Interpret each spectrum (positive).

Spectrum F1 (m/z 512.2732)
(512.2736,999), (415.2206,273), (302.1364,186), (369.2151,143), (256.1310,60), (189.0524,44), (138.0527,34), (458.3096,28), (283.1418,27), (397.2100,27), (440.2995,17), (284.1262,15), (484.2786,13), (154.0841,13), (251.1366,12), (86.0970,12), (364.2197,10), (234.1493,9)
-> Assigned ions: 415.2206 C21H32N2NaO5+, 369.2151 C20H30N2NaO3+. C26H39N3NaO6+; most likely C26H39N3O6 as [M+Na]+. No structure assigned. Class: Carboxylic acids and derivatives. tR 395 s.

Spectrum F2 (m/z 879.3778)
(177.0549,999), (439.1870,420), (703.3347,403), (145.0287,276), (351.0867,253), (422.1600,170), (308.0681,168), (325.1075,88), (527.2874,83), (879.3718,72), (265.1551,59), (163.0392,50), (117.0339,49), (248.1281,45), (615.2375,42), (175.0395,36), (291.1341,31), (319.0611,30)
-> Assigned ions: 439.1870 C24H27N2O6+, 177.0549 C10H9O3+. C48H55N4O12+; most likely C48H54N4O12 as [M+H]+. No structure assigned. tR 396 s.
Candidates for C48H54N4O12 [M+H]+, with the chance of each: 14% COc1cc(C=CC(=O)NCCCCNC(=O)C=Cc2cc(OC)c3c(c2)C(C(=O)NCCCCNC(=O)C=Cc2ccc(O)c(OC)c2)C(c2ccc(O)c(OC)c2)O3)ccc1O (in silico) | 86% something else

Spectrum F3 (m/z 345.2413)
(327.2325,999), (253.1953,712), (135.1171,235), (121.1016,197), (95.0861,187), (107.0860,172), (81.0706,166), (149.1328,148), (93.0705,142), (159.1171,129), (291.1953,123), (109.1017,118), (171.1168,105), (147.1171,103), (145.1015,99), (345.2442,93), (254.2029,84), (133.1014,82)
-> Composition C22H33O3+; not identified further. tR 396 s.

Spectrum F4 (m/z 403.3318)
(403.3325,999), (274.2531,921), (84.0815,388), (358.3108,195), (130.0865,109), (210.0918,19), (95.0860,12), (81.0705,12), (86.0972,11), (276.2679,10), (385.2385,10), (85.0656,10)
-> Assigned ions: 358.3108 C24H40NO+, 274.2531 C19H32N+, 130.0865 C6H12NO2+, 84.0815 C5H10N+. Formula C25H42N2O2 ([M+H]+), rings plus double bonds: 6. No structure assigned. tR 403 s.

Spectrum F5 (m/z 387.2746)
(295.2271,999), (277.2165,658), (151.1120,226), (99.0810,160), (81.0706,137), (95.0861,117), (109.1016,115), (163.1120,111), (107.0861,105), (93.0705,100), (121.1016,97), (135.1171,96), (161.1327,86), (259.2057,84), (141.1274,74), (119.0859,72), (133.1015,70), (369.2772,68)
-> Main product ions: 295.2271 C18H31O3+, 277.2165 C18H29O2+. C21H39O6+; most likely C21H38O6 as [M+H]+. No structure assigned. tR 405 s.

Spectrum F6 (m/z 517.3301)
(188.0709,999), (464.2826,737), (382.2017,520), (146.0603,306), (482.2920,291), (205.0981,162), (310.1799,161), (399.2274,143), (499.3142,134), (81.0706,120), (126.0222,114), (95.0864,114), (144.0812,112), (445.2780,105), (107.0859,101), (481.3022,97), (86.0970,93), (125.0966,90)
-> C29H45N2O6+; most likely C29H44N2O6 as [M+H]+. No structure assigned. Class: Carboxylic acids and derivatives. tR 406 s.

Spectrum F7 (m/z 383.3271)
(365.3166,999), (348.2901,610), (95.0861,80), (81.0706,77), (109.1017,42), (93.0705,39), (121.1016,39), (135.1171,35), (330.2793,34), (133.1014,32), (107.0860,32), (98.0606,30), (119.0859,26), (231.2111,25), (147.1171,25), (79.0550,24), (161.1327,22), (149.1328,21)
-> C22H43N2O3+; most likely C22H42N2O3 as [M+H]+. No structure assigned. tR 407 s.

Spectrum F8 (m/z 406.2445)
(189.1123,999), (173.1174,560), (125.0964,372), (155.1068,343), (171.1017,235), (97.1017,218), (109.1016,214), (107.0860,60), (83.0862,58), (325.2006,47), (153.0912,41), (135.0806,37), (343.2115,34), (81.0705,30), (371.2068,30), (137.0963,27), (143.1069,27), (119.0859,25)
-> C19H36NO8+; most likely C19H32O8 as [M+NH4]+. No structure assigned. Class: Fatty Acyls. tR 414 s.
Candidates for C19H32O8 [M+NH4]+, with the chance of each: 20% 9-(8-carboxyoctanoyloxymethoxy)-9-oxononanoic acid, O=C(O)CCCCCCCC(=O)OCOC(=O)CCCCCCCC(=O)O | 3% O=C(O)CCCCCCCC(=O)OC(CCCCCCCC(=O)O)C(=O)O (in silico) | 77% something else

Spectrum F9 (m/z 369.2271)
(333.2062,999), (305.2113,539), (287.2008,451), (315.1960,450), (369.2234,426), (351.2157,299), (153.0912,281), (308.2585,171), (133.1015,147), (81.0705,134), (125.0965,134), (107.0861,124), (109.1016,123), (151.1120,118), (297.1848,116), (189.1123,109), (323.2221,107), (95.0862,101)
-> Fragments: 333.2062 C20H29O4+, 315.1960 C20H27O3+, 305.2113 C19H29O3+, 287.2008 C19H27O2+, 153.0912 C9H13O2+, 133.1015 C10H13+. C20H33O6+; most likely C20H32O6 as [M+H]+. No structure assigned. tR 416 s.

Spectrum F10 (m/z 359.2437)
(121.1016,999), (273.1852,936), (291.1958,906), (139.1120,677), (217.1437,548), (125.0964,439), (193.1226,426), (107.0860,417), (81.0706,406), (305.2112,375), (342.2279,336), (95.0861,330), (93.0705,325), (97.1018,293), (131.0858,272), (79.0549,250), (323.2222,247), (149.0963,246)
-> C19H35O6+; most likely C19H34O6 as [M+H]+. No structure assigned. tR 421 s.

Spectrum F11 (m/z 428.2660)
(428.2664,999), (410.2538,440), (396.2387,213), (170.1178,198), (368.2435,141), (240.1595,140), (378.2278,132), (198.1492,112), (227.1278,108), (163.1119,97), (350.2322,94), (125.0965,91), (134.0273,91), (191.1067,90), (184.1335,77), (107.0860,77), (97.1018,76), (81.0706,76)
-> Fragment formulas: 410.2538 C22H36NO6+, 396.2387 C21H34NO6+. Composition C22H38NO7+; not identified further. tR 421 s.

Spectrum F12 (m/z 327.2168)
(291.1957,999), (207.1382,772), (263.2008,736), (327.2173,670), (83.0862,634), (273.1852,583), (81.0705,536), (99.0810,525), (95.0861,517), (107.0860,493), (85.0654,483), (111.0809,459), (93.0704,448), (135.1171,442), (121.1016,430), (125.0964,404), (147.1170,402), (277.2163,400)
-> Composition C18H31O5+; not identified further. tR 423 s.

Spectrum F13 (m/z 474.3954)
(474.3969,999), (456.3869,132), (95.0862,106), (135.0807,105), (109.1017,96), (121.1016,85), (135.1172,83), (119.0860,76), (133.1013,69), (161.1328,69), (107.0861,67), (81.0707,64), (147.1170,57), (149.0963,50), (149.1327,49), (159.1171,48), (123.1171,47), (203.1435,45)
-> Composition C30H52NO3+; not identified further. tR 448 s.

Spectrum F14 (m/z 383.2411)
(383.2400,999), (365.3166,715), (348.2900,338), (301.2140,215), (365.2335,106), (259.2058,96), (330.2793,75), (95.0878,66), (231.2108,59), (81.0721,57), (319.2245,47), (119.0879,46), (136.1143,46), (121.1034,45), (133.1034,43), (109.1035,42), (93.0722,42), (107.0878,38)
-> No confident match or formula. tR 448 s.

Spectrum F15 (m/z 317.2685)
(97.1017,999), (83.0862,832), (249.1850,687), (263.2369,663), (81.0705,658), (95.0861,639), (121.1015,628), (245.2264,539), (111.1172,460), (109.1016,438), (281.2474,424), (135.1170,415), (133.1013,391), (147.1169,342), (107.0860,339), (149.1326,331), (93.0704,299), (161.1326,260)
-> Composition C18H37O4+; not identified further. This ion alone may not settle the call. tR 460 s.

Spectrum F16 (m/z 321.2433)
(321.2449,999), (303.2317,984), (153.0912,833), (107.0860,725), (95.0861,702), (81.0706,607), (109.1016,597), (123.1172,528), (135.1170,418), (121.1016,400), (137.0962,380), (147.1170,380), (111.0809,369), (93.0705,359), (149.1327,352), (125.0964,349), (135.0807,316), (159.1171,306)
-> Composition C20H33O3+; not identified further. tR 461 s.

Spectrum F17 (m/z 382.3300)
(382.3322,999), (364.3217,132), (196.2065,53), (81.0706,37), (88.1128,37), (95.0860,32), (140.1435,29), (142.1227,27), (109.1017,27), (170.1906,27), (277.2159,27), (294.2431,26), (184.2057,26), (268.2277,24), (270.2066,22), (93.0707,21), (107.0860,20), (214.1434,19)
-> Ion C23H44NO3+; neutral C23H43NO3, RDBE 3; structure open. tR 462 s.

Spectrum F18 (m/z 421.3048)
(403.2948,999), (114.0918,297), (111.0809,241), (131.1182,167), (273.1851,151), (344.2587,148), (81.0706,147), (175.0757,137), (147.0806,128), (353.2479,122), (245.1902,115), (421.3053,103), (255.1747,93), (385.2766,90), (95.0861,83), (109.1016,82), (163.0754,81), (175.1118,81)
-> C24H41N2O4+; most likely C24H40N2O4 as [M+H]+. No structure assigned. tR 469 s.

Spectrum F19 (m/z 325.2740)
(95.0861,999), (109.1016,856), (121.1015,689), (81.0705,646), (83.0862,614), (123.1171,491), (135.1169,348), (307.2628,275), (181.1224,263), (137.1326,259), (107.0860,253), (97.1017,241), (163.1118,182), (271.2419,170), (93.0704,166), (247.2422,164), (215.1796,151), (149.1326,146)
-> Peaks explained: 123.1171 C9H15+, 121.1015 C9H13+, 109.1016 C8H13+, 95.0861 C7H11+, 83.0862 C6H11+, 81.0705 C6H9+. Composition C20H37O3+; not identified further. tR 470 s.

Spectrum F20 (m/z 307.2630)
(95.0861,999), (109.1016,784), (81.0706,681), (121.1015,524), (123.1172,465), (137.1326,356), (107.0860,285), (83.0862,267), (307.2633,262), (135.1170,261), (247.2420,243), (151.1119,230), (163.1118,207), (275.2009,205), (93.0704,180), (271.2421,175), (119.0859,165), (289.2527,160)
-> Composition C20H35O2+; not identified further. May be an in-source fragment of F19. tR 470 s.

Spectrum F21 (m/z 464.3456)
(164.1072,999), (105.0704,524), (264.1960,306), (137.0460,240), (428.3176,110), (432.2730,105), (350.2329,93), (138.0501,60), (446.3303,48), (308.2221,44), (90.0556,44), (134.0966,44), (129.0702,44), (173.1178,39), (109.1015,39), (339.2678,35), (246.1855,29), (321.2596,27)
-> Unassigned. tR 473 s.

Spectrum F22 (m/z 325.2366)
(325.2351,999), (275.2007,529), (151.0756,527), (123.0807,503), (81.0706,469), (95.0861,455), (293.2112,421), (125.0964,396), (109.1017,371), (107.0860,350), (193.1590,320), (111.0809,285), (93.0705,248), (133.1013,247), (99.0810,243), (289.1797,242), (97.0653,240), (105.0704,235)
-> Unassigned. tR 476 s.

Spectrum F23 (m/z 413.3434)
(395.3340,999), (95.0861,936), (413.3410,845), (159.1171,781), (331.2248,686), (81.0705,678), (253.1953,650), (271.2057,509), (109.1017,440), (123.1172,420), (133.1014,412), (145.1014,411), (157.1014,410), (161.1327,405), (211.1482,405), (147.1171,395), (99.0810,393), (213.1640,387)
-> Level 4: C28H44O2 | [M+H]+. tR 477 s.

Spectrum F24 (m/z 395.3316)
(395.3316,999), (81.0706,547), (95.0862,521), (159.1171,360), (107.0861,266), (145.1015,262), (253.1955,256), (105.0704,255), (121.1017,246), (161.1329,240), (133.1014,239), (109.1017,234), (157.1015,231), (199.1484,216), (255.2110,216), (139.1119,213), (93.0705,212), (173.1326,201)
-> Fragments: 95.0862 C7H11+, 81.0706 C6H9+. Level 4: C28H43O+. May be an in-source fragment of F23. tR 477 s.

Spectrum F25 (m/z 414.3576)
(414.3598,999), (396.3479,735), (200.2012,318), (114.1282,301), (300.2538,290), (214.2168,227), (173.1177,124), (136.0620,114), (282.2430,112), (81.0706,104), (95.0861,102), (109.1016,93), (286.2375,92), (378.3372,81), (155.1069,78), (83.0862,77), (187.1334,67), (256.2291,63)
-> Fragment formulas: 396.3479 C24H46NO3+, 200.2012 C12H26NO+, 114.1282 C7H16N+. Composition C24H48NO4+; not identified further. tR 478 s.

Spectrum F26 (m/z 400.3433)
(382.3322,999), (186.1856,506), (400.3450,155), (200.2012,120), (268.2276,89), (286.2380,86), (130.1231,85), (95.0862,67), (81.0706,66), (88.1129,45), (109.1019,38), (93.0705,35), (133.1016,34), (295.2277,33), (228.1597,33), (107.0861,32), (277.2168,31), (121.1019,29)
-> Assigned ions: 382.3322 C23H44NO3+, 186.1856 C11H24NO+. Composition C23H46NO4+; not identified further. tR 478 s.

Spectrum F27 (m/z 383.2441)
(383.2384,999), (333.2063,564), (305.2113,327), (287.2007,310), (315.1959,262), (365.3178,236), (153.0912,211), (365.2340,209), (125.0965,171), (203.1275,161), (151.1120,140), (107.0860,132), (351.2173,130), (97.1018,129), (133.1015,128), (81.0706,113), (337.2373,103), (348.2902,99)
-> Not annotated. tR 481 s.

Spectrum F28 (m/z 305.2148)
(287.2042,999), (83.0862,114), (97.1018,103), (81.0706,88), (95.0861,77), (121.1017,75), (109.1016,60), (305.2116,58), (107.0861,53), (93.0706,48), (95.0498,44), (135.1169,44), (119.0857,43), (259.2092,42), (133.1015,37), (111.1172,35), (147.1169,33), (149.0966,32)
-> Fragments: 287.2042 C16H31O2S+, 121.1017 C9H13+, 97.1018 C7H13+, 95.0861 C7H11+, 83.0862 C6H11+, 81.0706 C6H9+. Level 4: C16H33O3S+. Possibly an in-source product of F27. tR 483 s.

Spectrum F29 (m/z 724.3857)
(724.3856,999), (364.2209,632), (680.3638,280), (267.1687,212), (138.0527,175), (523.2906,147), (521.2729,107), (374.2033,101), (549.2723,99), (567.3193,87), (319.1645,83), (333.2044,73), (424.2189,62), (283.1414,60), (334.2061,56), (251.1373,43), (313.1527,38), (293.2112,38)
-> Not annotated. tR 483 s.

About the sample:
Sample origin: Mus musculus
MS platform: Q Exactive
Preparation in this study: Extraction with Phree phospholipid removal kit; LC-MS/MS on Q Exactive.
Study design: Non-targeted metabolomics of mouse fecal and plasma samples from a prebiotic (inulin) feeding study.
Treatment: inulin prebiotic
Extract: Phree phospholipid removal kit
Material: feces
Project: Plasma and Fecal Samples
